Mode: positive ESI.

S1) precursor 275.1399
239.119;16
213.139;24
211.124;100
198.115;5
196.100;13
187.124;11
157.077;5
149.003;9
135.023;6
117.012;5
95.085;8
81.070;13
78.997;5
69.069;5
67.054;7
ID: Ion C15H19N2O3+; neutral C15H18N2O3, RDBE 8; structure open. RT 447 s.
Assigned peaks: 239.119 C15H15N2O+ (loss of 2 H2O) | 213.139 C14H17N2+ (loss of CH2O3) | 211.124 C14H15N2+ (loss of CH2O2 + H2O) | 196.100 C13H12N2+• | 187.124 C12H15N2+ (loss of C3H4O3) | 157.077 C10H9N2+ | 95.085 C7H11+ | 81.070 C6H9+ | 69.069 C5H9+ | 67.054 C5H7+

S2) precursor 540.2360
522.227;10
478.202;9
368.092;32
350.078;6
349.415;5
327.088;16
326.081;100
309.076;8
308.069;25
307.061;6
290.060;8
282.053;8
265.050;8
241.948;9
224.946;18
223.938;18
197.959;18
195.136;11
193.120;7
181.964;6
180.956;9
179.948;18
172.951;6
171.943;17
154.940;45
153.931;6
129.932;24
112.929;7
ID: Unassigned. RT 447 s.

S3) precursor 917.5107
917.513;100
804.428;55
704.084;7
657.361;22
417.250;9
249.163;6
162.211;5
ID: No confident match or formula. RT 448 s.

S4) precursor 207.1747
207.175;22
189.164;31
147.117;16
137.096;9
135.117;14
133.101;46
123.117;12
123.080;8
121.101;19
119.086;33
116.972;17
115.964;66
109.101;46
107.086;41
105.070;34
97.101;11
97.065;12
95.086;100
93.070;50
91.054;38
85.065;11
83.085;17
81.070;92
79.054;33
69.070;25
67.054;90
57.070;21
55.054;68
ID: The ion is C14H23O+. (p = 1.00). RT 451 s.
Assigned peaks: 207.175 C14H23O+ precursor | 189.164 C14H21+ (loss of H2O) | 147.117 C11H15+ (loss of C3H8O) | 137.096 C9H13O+ (loss of C5H10) | 135.117 C10H15+ (loss of C4H8O) | 133.101 C10H13+ (loss of C4H10O) | 123.117 C9H15+ (loss of C5H8O) | 123.080 C8H11O+ (loss of C6H12) | 121.101 C9H13+ (loss of C5H10O) | 119.086 C9H11+ (loss of C5H12O) | 109.101 C8H13+ (loss of C6H10O) | 107.086 C8H11+ | 105.070 C8H9+ | 97.101 C7H13+ | 97.065 C6H9O+ | 95.086 C7H11+ | 93.070 C7H9+ | 91.054 C7H7+ | 85.065 C5H9O+ | 83.085 C6H11+ | 81.070 C6H9+ | 79.054 C6H7+ | 69.070 C5H9+ | 67.054 C5H7+ | 57.070 C4H9+ | 55.054 C4H7+

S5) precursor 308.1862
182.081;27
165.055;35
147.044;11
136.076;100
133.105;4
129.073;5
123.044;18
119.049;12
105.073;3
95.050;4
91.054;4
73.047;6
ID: Putatively Tyr-C8:0 (C17H25NO4, [M+H]+): c1cc(CC(NC(=O)CCCCCCC)C(=O)O)ccc1O. RT 452 s.
Assigned peaks: 182.081 C9H12NO3+ (piece *NC(Cc1ccc(O)cc1)C(=O)O) | 165.055 C9H9O3+ (piece *C(Cc1ccc(O)cc1)C(=O)O) | 147.044 C9H7O2+ | 136.076 C8H10NO+ tyrosine immonium | 123.044 C7H7O2+ | 119.049 C8H7O+ | 95.050 C6H7O+ (piece *c1ccc(O)cc1) | 91.054 C7H7+ benzyl/tropylium

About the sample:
Species: Burkholderia
Instrument: Orbitrap ID-X
Sample: method: Orbitrap ID-X LC-MS/MS; extract: butanol; medium: M20
Title: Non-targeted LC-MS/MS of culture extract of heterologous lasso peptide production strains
